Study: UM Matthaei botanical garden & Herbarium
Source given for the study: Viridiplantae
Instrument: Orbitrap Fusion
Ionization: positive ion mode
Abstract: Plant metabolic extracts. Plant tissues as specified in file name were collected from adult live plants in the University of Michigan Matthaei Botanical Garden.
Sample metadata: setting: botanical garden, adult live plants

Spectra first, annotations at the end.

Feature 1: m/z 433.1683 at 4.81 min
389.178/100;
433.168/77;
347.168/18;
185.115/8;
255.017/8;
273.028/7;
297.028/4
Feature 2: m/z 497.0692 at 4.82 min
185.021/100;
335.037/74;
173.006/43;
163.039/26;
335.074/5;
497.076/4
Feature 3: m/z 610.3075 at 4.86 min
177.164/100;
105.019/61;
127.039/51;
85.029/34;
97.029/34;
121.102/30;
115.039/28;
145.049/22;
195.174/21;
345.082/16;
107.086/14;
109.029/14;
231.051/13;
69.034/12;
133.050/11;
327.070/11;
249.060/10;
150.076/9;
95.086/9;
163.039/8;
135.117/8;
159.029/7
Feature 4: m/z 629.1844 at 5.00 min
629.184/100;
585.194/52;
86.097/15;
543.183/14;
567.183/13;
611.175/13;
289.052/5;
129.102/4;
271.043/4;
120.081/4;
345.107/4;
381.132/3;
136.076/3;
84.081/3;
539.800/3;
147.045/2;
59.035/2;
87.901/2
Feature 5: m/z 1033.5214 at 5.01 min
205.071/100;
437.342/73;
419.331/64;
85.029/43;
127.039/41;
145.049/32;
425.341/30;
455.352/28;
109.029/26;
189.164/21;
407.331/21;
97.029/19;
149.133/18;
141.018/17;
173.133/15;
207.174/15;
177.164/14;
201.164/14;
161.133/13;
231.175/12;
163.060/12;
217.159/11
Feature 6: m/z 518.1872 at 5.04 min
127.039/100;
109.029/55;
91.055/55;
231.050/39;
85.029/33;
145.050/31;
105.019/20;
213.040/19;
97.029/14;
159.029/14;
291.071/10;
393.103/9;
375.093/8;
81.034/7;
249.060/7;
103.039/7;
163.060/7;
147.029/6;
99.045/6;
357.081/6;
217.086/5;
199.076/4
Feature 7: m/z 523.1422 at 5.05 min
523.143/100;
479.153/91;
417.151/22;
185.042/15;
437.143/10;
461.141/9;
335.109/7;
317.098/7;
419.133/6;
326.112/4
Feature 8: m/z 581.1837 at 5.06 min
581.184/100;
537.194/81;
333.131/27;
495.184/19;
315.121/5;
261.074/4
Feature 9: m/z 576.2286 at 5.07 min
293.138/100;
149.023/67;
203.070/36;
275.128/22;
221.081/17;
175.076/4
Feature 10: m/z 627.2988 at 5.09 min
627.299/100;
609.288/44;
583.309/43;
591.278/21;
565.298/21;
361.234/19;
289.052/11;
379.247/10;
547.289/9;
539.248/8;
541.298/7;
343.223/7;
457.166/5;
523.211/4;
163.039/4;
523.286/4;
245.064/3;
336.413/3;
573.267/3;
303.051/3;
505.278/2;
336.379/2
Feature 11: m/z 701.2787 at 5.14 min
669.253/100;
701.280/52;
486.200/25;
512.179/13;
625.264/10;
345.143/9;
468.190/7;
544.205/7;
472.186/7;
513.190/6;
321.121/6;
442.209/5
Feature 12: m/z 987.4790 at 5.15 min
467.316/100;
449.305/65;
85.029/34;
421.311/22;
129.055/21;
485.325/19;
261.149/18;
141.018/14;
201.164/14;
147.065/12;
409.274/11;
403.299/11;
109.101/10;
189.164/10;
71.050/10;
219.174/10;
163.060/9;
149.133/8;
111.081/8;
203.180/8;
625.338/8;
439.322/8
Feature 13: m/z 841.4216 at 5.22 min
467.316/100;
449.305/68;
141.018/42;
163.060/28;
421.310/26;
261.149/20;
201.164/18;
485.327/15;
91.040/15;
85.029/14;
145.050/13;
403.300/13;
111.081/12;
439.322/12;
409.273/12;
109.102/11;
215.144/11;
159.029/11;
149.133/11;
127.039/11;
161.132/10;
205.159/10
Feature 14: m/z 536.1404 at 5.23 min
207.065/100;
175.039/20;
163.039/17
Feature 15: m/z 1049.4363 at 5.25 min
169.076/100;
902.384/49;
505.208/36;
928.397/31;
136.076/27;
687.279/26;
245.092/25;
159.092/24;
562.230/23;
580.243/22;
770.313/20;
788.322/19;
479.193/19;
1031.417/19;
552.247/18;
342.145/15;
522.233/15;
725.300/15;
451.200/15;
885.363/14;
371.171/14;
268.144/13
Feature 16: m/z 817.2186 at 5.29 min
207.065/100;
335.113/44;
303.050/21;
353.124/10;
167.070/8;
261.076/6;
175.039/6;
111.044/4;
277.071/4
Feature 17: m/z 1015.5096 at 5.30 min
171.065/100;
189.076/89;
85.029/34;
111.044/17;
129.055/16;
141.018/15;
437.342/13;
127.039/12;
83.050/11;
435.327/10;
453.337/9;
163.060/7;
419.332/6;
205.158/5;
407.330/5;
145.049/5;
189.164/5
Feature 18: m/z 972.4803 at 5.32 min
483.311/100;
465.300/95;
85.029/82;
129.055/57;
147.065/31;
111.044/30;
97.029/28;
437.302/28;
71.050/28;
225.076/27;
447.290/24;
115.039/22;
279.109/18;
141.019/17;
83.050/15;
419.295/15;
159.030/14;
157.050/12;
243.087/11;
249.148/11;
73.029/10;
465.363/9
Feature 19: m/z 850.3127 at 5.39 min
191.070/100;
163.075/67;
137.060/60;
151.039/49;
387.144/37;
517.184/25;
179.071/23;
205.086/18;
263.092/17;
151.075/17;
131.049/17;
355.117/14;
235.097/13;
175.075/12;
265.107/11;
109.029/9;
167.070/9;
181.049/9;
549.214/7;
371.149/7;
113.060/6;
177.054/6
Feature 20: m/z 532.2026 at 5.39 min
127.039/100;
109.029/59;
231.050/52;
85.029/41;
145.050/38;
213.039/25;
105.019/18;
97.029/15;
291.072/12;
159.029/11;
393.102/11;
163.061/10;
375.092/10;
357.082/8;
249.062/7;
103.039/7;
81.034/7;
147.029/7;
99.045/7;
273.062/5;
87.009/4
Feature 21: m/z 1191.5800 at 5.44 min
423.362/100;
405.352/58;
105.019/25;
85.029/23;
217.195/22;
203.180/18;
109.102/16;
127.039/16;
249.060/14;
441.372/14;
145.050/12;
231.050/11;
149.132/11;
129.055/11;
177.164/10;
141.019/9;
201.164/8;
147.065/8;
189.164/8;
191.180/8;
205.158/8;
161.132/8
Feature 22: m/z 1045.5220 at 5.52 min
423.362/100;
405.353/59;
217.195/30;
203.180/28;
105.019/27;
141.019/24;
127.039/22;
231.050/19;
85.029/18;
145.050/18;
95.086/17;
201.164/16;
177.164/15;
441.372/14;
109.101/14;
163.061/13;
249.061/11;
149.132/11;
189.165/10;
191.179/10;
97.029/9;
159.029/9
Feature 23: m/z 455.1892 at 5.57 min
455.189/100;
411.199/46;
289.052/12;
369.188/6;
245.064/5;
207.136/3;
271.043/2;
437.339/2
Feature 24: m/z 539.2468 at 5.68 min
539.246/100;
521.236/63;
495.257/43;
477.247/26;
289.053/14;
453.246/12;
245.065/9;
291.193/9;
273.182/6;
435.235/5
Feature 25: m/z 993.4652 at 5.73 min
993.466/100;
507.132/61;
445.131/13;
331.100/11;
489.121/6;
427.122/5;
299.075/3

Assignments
1 (433.1683): C17H30NaO11+; most likely C17H30O11 as [M+Na]+. No structure assigned.
Peak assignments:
185.115: C8H18NaO3+
347.168: C14H28NaO8+ loss of C3H2O3
389.178: C16H30NaO9+ loss of CO2
433.168: C17H30NaO11+ (precursor)
2 (497.0692): Best structure, with high confidence: Chicoric acid, O=C(C=Cc1ccc(O)c(O)c1)OC(C(=O)O)C(OC(=O)C=Cc1ccc(O)c(O)c1)C(=O)O (C22H18O12, [M+Na]+).
Candidates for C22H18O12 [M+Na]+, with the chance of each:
Chicoric acid, O=C(C=Cc1ccc(O)c(O)c1)OC(C(=O)O)C(OC(=O)C=Cc1ccc(O)c(O)c1)C(=O)O: 0.92
something else: 0.08
Peak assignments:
163.039: C9H7O3+ caffeoyl acylium
173.006: C4H6NaO6+
185.021: C9H6NaO3+
335.037: C13H12NaO9+
3 (610.3075): C27H48NO14+; most likely C27H44O14 as [M+NH4]+. No structure assigned.
Peak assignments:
69.034: C4H5O+
85.029: C4H5O2+
95.086: C7H11+
97.029: C5H5O2+
105.019: C3H5O4+
107.086: C8H11+
109.029: C6H5O2+
115.039: C5H7O3+
121.102: C9H13+
127.039: C6H7O3+
133.050: C5H9O4+
135.117: C10H15+
145.049: C6H9O4+
150.076: C5H12NO4+
159.029: C6H7O5+
163.039: C9H7O3+
177.164: C13H21+
195.174: C13H23O+
231.051: C9H11O7+
249.060: C9H13O8+
327.070: C14H15O9+
4 (629.1844): Level 4: C24H29FN6O13 | [M+H]+.
Peak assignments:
84.081: C5H10N+
86.097: C5H12N+
129.102: C6H13N2O+
136.076: C8H10NO+
543.183: C24H27N6O9+ loss of H3FO4
567.183: C23H28FN6O10+ loss of CH2O3
585.194: C23H30FN6O11+ loss of CO2
611.175: C24H28FN6O12+ loss of H2O
629.184: C24H30FN6O13+ (precursor)
5 (1033.5214): C50H81O22+; most likely C50H80O22 as [M+H]+. No structure assigned.
Peak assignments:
85.029: C4H5O2+
97.029: C5H5O2+
109.029: C6H5O2+
127.039: C6H7O3+
141.018: C6H5O4+
145.049: C6H9O4+
149.133: C11H17+
161.133: C12H17+
163.060: C6H11O5+
173.133: C13H17+
177.164: C13H21+
189.164: C14H21+
201.164: C15H21+
205.071: C8H13O6+
207.174: C14H23O+
217.159: C15H21O+
231.175: C16H23O+
407.331: C29H43O+
419.331: C30H43O+
425.341: C29H45O2+
437.342: C30H45O2+
455.352: C30H47O3+
6 (518.1872): C22H32NO13+; most likely C22H28O13 as [M+NH4]+. No structure assigned.
Peak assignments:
81.034: C5H5O+
85.029: C4H5O2+
91.055: C7H7+
97.029: C5H5O2+
99.045: C5H7O2+
103.039: C4H7O3+
105.019: C3H5O4+
109.029: C6H5O2+
127.039: C6H7O3+
145.050: C6H9O4+
147.029: C5H7O5+
159.029: C6H7O5+
163.060: C6H11O5+
199.076: C13H11O2+
213.040: C9H9O6+
217.086: C13H13O3+
231.050: C9H11O7+
249.060: C9H13O8+
291.071: C11H15O9+
357.081: C15H17O10+
375.093: C15H19O11+
393.103: C15H21O12+
7 (523.1422): C22H28NaO13+; most likely C22H28O13 as [M+Na]+. No structure assigned.
Peak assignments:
185.042: C6H10NaO5+
335.109: C15H20NaO7+
417.151: C20H26NaO8+
419.133: C19H24NaO9+
437.143: C19H26NaO10+ loss of C3H2O3
461.141: C21H26NaO10+ loss of CH2O3
479.153: C21H28NaO11+ loss of CO2
523.143: C22H28NaO13+ (precursor)
8 (581.1837): C25H34NaO14+; most likely C25H34O14 as [M+Na]+. No structure assigned.
Peak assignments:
261.074: C12H14NaO5+
315.121: C16H20NaO5+
333.131: C16H22NaO6+
495.184: C22H32NaO11+ loss of C3H2O3
537.194: C24H34NaO12+ loss of CO2
581.184: C25H34NaO14+ (precursor)
9 (576.2286): C25H38NO14+; most likely C25H34O14 as [M+NH4]+. No structure assigned.
Peak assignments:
149.023: C8H5O3+
175.076: C11H11O2+
203.070: C12H11O3+
221.081: C12H13O4+
275.128: C16H19O4+
293.138: C16H21O5+
10 (627.2988): C29H48NaO13+; most likely C29H48O13 as [M+Na]+. No structure assigned.
Peak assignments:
163.039: C9H7O3+
245.064: C8H14NaO7+
289.052: C9H14NaO9+
303.051: C15H11O7+
361.234: C20H34NaO4+
505.278: C26H42NaO8+
541.298: C26H46NaO10+ loss of C3H2O3
547.289: C28H44NaO9+ loss of CH4O4
565.298: C28H46NaO10+ loss of CH2O3
583.309: C28H48NaO11+ loss of CO2
609.288: C29H46NaO12+ loss of H2O
627.299: C29H48NaO13+ (precursor)
11 (701.2787): C35H42N4NaO10+; most likely C35H42N4O10 as [M+Na]+. No structure assigned.
Candidates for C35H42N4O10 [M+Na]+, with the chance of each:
Hv-NCC-1, COC(=O)C1C(=O)c2c([nH]c(Cc3[nH]c(C=O)c(C)c3CCO)c2C)C1c1[nH]c(CC2NC(=O)C(C(O)CO)=C2C)c(C)c1CCC(=O)O: 0.40
something else: 0.60
Peak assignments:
345.143: C16H22N2NaO5+
468.190: C26H27N3NaO4+
486.200: C26H29N3NaO5+
512.179: C27H27N3NaO6+
544.205: C28H31N3NaO7+
669.253: C34H38N4NaO9+ loss of CH4O
701.280: C35H42N4NaO10+ (precursor)
12 (987.4790): C48H75O21+; most likely C48H74O21 as [M+H]+. No structure assigned.
Peak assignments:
71.050: C4H7O+
85.029: C4H5O2+
109.101: C8H13+
111.081: C7H11O+
129.055: C6H9O3+
141.018: C6H5O4+
147.065: C6H11O4+
149.133: C11H17+
163.060: C6H11O5+
189.164: C14H21+
201.164: C15H21+
203.180: C15H23+
219.174: C15H23O+
261.149: C16H21O3+
403.299: C29H39O+
409.274: C27H37O3+
421.311: C29H41O2+
439.322: C29H43O3+
449.305: C30H41O3+
467.316: C30H43O4+
485.325: C30H45O5+
625.338: C36H49O9+
13 (841.4216): C42H65O17+; most likely C42H64O17 as [M+H]+. No structure assigned.
Peak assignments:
85.029: C4H5O2+
91.040: C3H7O3+
109.102: C8H13+
111.081: C7H11O+
127.039: C6H7O3+
141.018: C6H5O4+
145.050: C6H9O4+
149.133: C11H17+
159.029: C6H7O5+
161.132: C12H17+
163.060: C6H11O5+
201.164: C15H21+
205.159: C14H21O+
215.144: C15H19O+
261.149: C16H21O3+
403.300: C29H39O+
409.273: C27H37O3+
421.310: C29H41O2+
439.322: C29H43O3+
449.305: C30H41O3+
467.316: C30H43O4+
485.327: C30H45O5+
14 (536.1404): Composition C24H26NO13+; not identified further.
Peak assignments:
163.039: C9H7O3+
175.039: C10H7O3+
207.065: C11H11O4+
15 (1049.4363): C52H61N10O14+; most likely C52H60N10O14 as [M+H]+. No structure assigned.
Peak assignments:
136.076: C8H10NO+
159.092: C10H11N2+
169.076: C11H9N2+
245.092: C13H13N2O3+
268.144: C16H18N3O+
16 (817.2186): Composition C38H41O20+; not identified further.
Peak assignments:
111.044: C6H7O2+
167.070: C9H11O3+
175.039: C10H7O3+
207.065: C11H11O4+
261.076: C14H13O5+
277.071: C14H13O6+
303.050: C15H11O7+
335.113: C17H19O7+
353.124: C17H21O8+
17 (1015.5096): Composition C50H79O21+; not identified further.
Peak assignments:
83.050: C5H7O+
85.029: C4H5O2+
111.044: C6H7O2+
127.039: C6H7O3+
129.055: C6H9O3+
141.018: C6H5O4+
145.049: C6H9O4+
163.060: C6H11O5+
171.065: C8H11O4+
189.076: C8H13O5+
189.164: C14H21+
205.158: C14H21O+
407.330: C29H43O+
419.332: C30H43O+
435.327: C30H43O2+
437.342: C30H45O2+
453.337: C30H45O3+
18 (972.4803): Composition C47H74NO20+; not identified further.
Peak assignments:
71.050: C4H7O+
73.029: C3H5O2+
83.050: C5H7O+
85.029: C4H5O2+
97.029: C5H5O2+
111.044: C6H7O2+
115.039: C5H7O3+
129.055: C6H9O3+
141.019: C6H5O4+
147.065: C6H11O4+
157.050: C7H9O4+
159.030: C6H7O5+
225.076: C11H13O5+
243.087: C11H15O6+
249.148: C15H21O3+
279.109: C11H19O8+
419.295: C29H39O2+
447.290: C30H39O3+
465.300: C30H41O4+
483.311: C30H43O5+
19 (850.3127): C40H52NO19+; most likely C40H48O19 as [M+NH4]+. No structure assigned.
Peak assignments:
109.029: C6H5O2+
113.060: C6H9O2+
131.049: C9H7O+
137.060: C8H9O2+
151.039: C8H7O3+
151.075: C9H11O2+
163.075: C10H11O2+
167.070: C9H11O3+
175.075: C11H11O2+
177.054: C10H9O3+
179.071: C10H11O3+
181.049: C9H9O4+
191.070: C11H11O3+
205.086: C12H13O3+
235.097: C13H15O4+
263.092: C14H15O5+
265.107: C14H17O5+
355.117: C20H19O6+
371.149: C21H23O6+
387.144: C21H23O7+
549.214: C31H33O9+
20 (532.2026): C23H34NO13+; most likely C23H30O13 as [M+NH4]+. No structure assigned.
Peak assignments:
81.034: C5H5O+
85.029: C4H5O2+
87.009: C3H3O3+
97.029: C5H5O2+
99.045: C5H7O2+
103.039: C4H7O3+
105.019: C3H5O4+
109.029: C6H5O2+
127.039: C6H7O3+
145.050: C6H9O4+
147.029: C5H7O5+
159.029: C6H7O5+
163.061: C6H11O5+
213.039: C9H9O6+
231.050: C9H11O7+
249.062: C9H13O8+
273.062: C11H13O8+
291.072: C11H15O9+
357.082: C15H17O10+
375.092: C15H19O11+
393.102: C15H21O12+
21 (1191.5800): Composition C57H91O26+; not identified further. Class: Prenol lipids.
Peak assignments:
85.029: C4H5O2+
105.019: C3H5O4+
109.102: C8H13+
127.039: C6H7O3+
129.055: C6H9O3+
141.019: C6H5O4+
145.050: C6H9O4+
147.065: C6H11O4+
149.132: C11H17+
161.132: C12H17+
177.164: C13H21+
189.164: C14H21+
191.180: C14H23+
201.164: C15H21+
203.180: C15H23+
205.158: C14H21O+
217.195: C16H25+
231.050: C9H11O7+
249.060: C9H13O8+
405.352: C30H45+
423.362: C30H47O+
441.372: C30H49O2+
22 (1045.5220): C51H81O22+; most likely C51H80O22 as [M+H]+. No structure assigned.
Peak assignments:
85.029: C4H5O2+
95.086: C7H11+
97.029: C5H5O2+
105.019: C3H5O4+
109.101: C8H13+
127.039: C6H7O3+
141.019: C6H5O4+
145.050: C6H9O4+
149.132: C11H17+
159.029: C6H7O5+
163.061: C6H11O5+
177.164: C13H21+
189.165: C14H21+
191.179: C14H23+
201.164: C15H21+
203.180: C15H23+
217.195: C16H25+
231.050: C9H11O7+
249.061: C9H13O8+
405.353: C30H45+
423.362: C30H47O+
441.372: C30H49O2+
23 (455.1892): C20H32NaO10+; most likely C20H32O10 as [M+Na]+. No structure assigned.
Peak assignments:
207.136: C11H20NaO2+
245.064: C8H14NaO7+
271.043: C9H12NaO8+
369.188: C17H30NaO7+ loss of C3H2O3
411.199: C19H32NaO8+ loss of CO2
455.189: C20H32NaO10+ (precursor)
24 (539.2468): C25H40NaO11+; most likely C25H40O11 as [M+Na]+. No structure assigned.
Peak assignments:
273.182: C16H26NaO2+
289.053: C9H14NaO9+
291.193: C16H28NaO3+
435.235: C22H36NaO7+
453.246: C22H38NaO8+ loss of C3H2O3
477.247: C24H38NaO8+ loss of CH2O3
495.257: C24H40NaO9+ loss of CO2
521.236: C25H38NaO10+ loss of H2O
539.246: C25H40NaO11+ (precursor)
25 (993.4652): C48H74NaO20+; most likely C48H74O20 as [M+Na]+. No structure assigned.
Candidates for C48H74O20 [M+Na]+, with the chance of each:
CC1OC(OC2C(OC3C(OC4CCC5(C)C(CCC6(C)C5CC=C5C7CC(C)(C(=O)O)CC(=O)C7(C)CCC56C)C4(C)CO)OC(C(=O)O)C(O)C3O)OC(CO)C(O)C2O)C(O)C(O)C1O: 0.06
CC1OC(OC2C(O)C(C(=O)O)OC(OC3CCC4(C)C(CCC5(C)C4CC=C4C6CC(C)(C)CCC6(C(=O)O)C(O)CC45C)C3(C)C=O)C2OC2OC(CO)C(O)C(O)C2O)C(O)C(O)C1O: 0.05
CC1OC(OC2C(OC3C(OC4CCC5(C)C(CCC6(C)C5CC=C5C7CC(C)(CO)C(O)CC78CC(OC8=O)C56C)C4(C)C)OC(C(=O)O)C(O)C3O)OC(CO)C(O)C2O)C(O)C(O)C1O: 0.04
something else: 0.85
Peak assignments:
299.075: C11H16NaO8+
331.100: C12H20NaO9+
427.122: C17H24NaO11+
445.131: C17H26NaO12+
489.121: C18H26NaO14+
507.132: C18H28NaO15+
993.466: C48H74NaO20+ (precursor)
